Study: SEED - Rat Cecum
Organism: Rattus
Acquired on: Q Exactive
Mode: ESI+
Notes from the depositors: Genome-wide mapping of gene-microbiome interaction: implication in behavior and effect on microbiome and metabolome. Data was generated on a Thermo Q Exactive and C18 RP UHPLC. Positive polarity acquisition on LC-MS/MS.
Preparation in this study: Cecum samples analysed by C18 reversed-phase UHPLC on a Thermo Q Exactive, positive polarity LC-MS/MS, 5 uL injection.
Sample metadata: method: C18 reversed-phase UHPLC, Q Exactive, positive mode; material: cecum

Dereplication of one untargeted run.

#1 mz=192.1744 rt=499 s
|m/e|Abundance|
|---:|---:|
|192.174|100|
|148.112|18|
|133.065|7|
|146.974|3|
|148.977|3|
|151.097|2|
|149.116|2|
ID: The ion is C13H22N+.
Peak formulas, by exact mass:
  148.112: C10H14N+ loss of C3H8
  192.174: C13H22N+ (precursor)

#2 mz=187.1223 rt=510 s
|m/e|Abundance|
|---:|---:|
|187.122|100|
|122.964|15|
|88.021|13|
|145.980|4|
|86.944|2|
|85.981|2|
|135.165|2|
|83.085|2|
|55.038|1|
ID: Unknown.

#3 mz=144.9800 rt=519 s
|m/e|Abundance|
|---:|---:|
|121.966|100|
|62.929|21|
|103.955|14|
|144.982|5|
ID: Not annotated.

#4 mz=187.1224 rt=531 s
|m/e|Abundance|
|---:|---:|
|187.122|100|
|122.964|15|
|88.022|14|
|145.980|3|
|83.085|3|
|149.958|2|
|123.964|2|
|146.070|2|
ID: No confident match or formula.

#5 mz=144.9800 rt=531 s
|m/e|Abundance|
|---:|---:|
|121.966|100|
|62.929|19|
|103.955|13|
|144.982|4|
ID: No confident match or formula.

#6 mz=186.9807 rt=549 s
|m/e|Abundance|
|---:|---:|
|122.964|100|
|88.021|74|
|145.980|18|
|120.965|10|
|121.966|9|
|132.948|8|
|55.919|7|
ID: No confident match or formula.

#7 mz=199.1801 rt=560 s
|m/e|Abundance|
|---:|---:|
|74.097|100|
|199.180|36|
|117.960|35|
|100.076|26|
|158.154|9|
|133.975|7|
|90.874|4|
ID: Ion C11H23N2O+, likely [M+H]+ of C11H22N2O; structure open.
Peak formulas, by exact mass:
  74.097: C4H12N+
  100.076: C5H10NO+ loss of C6H13N
  158.154: C9H20NO+ loss of C2H3N
  199.180: C11H23N2O+ (precursor)
Chance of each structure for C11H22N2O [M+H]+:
  3-cyclohexyl-1,1-diethylurea, CCN(CC)C(=O)NC1CCCCC1 (0.35)
  none of these (0.65)

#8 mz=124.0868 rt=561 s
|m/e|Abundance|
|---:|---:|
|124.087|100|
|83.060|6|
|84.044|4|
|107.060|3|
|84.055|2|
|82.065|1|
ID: The ion is C6H10N3+.
Peak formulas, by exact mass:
  82.065: C5H8N+ loss of CH2N2
  83.060: C4H7N2+ loss of C2H3N
  84.055: C3H6N3+ loss of C3H4
  107.060: C6H7N2+ loss of NH3
  124.087: C6H10N3+ (precursor)

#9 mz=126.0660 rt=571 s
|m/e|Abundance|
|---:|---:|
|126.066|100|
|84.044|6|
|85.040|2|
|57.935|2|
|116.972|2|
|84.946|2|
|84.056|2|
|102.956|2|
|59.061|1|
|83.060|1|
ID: The ion is C5H8N3O+.
Peak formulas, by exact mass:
  59.061: C2H7N2+ loss of C3HNO
  83.060: C4H7N2+ loss of HNCO
  84.044: C4H6NO+ loss of CH2N2
  84.056: C3H6N3+ loss of C2H2O
  85.040: C3H5N2O+ loss of C2H3N
  126.066: C5H8N3O+ (precursor)

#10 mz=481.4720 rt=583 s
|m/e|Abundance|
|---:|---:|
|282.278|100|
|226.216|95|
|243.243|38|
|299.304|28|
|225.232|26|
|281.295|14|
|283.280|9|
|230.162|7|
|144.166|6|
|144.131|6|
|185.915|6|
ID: Ion C30H61N2O2+, likely [M+H]+ of C30H60N2O2; structure open.
Peak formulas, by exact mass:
  225.232: C14H29N2+
  226.216: C14H28NO+
  243.243: C14H31N2O+
  281.295: C18H37N2+
  282.278: C18H36NO+
  299.304: C18H39N2O+
Chance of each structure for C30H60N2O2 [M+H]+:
  CCCCCCCCCCCCCCCC(=O)NCCNC(=O)CCCCCCCCCCC (in silico) (0.18)
  none of these (0.82)

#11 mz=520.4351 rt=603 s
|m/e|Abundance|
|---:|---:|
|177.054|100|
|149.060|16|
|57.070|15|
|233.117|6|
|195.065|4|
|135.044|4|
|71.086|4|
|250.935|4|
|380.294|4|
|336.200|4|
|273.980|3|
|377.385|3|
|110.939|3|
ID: Ion C32H58NO4+, likely [M+NH4]+ of C32H54O4; structure open.
Peak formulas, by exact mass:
  57.070: C4H9+
  71.086: C5H11+
  135.044: C8H7O2+
  149.060: C9H9O2+
  177.054: C10H9O3+
  195.065: C10H11O4+
  233.117: C14H17O3+

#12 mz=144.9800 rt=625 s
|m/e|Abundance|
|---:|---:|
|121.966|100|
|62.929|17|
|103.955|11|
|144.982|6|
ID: Unassigned.

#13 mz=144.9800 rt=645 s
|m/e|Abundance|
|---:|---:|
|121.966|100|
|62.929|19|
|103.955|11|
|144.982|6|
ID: Not annotated.

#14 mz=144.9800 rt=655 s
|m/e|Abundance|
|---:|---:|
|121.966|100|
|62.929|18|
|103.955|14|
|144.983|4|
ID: No annotation.

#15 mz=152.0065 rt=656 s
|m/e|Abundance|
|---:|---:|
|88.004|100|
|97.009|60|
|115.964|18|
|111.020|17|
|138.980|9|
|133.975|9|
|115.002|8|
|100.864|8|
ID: Not annotated.

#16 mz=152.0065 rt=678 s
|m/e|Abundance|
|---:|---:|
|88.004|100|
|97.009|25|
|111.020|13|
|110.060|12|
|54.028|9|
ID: Unknown.

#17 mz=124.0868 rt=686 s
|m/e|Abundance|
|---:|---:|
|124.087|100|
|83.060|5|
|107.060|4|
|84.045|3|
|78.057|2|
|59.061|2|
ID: The ion is C6H10N3+.
Peak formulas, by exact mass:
  59.061: C2H7N2+ loss of C4H3N
  83.060: C4H7N2+ loss of C2H3N
  107.060: C6H7N2+ loss of NH3
  124.087: C6H10N3+ (precursor)

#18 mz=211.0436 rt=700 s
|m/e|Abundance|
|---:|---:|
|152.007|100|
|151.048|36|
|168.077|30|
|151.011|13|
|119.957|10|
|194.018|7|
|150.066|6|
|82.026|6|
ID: No annotation.

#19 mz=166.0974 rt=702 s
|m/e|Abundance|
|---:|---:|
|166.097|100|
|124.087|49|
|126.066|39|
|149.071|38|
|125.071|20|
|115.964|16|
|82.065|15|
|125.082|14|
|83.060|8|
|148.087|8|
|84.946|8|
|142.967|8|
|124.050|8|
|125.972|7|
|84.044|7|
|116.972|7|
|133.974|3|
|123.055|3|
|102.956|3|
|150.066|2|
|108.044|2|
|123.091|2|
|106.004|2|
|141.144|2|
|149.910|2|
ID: The ion is C8H12N3O+.
Peak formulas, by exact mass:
  82.065: C5H8N+ loss of C3H4N2O
  83.060: C4H7N2+ loss of C4H5NO
  84.044: C4H6NO+ loss of C4H6N2
  108.044: C6H6NO+ loss of C2H6N2
  123.055: C6H7N2O+ loss of C2H5N
  124.050: C5H6N3O+ loss of C3H6
  124.087: C6H10N3+ loss of C2H2O
  125.071: C6H9N2O+ loss of C2H3N
  126.066: C5H8N3O+ loss of C3H4
  148.087: C8H10N3+ loss of H2O
  149.071: C8H9N2O+ loss of NH3
  150.066: C7H8N3O+ loss of CH4
  166.097: C8H12N3O+ (precursor)

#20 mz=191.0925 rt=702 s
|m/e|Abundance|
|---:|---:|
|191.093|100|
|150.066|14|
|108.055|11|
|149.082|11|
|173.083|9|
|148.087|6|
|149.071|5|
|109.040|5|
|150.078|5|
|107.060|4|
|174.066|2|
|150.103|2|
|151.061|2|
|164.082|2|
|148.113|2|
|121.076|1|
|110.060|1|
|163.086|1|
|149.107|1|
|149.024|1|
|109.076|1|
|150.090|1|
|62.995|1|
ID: The ion is C9H11N4O+.
Peak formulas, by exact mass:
  107.060: C6H7N2+ loss of C3H4N2O
  108.055: C5H6N3+ loss of C4H5NO
  109.040: C5H5N2O+ loss of C4H6N2
  109.076: C6H9N2+ loss of C3H2N2O
  121.076: C7H9N2+ loss of C2H2N2O
  148.087: C8H10N3+ loss of HNCO
  149.071: C8H9N2O+ loss of CH2N2
  149.082: C7H9N4+ loss of C2H2O
  150.066: C7H8N3O+ loss of C2H3N
  151.061: C6H7N4O+ loss of C3H4
  164.082: C8H10N3O+ loss of HCN
  173.083: C9H9N4+ loss of H2O
  174.066: C9H8N3O+ loss of NH3
  191.093: C9H11N4O+ (precursor)

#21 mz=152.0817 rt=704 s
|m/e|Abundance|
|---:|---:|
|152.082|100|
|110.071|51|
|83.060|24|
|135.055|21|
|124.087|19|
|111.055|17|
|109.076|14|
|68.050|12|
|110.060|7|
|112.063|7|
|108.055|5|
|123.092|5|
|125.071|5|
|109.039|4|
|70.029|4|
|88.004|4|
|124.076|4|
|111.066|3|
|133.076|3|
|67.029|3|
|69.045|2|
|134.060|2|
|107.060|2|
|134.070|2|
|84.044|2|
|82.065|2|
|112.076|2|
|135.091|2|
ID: The ion is C7H10N3O+.
Peak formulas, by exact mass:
  67.029: C3H3N2+ loss of C4H7NO
  68.050: C4H6N+ loss of C3H4N2O
  69.045: C3H5N2+ loss of C4H5NO
  70.029: C3H4NO+ loss of C4H6N2
  83.060: C4H7N2+ loss of C3H3NO
  84.044: C4H6NO+ loss of C3H4N2
  107.060: C6H7N2+ loss of CH3NO
  108.055: C5H6N3+ loss of C2H4O
  109.039: C5H5N2O+ loss of C2H5N
  109.076: C6H9N2+ loss of HNCO
  110.060: C6H8NO+ loss of CH2N2
  110.071: C5H8N3+ loss of C2H2O
  111.055: C5H7N2O+ loss of C2H3N
  124.087: C6H10N3+ loss of CO
  125.071: C6H9N2O+ loss of HCN
  134.070: C7H8N3+ loss of H2O
  135.055: C7H7N2O+ loss of NH3
  152.082: C7H10N3O+ (precursor)

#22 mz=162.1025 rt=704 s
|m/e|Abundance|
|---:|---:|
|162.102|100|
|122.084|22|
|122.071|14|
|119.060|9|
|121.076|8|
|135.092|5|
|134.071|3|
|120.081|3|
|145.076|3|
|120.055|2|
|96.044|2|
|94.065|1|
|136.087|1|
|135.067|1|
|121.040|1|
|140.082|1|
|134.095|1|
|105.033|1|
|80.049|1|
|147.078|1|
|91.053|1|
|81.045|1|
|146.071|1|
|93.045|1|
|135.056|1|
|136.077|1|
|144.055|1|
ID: The ion is C9H12N3+.
Peak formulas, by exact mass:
  94.065: C6H8N+ loss of C3H4N2
  119.060: C7H7N2+ loss of C2H5N
  120.055: C6H6N3+ loss of C3H6
  120.081: C8H10N+ loss of CH2N2
  121.076: C7H9N2+ loss of C2H3N
  122.071: C6H8N3+ loss of C3H4
  122.084: C7H10N2+•
  134.071: C7H8N3+ loss of C2H4
  135.092: C8H11N2+ loss of HCN
  136.087: C7H10N3+ loss of C2H2
  145.076: C9H9N2+ loss of NH3
  162.102: C9H12N3+ (precursor)
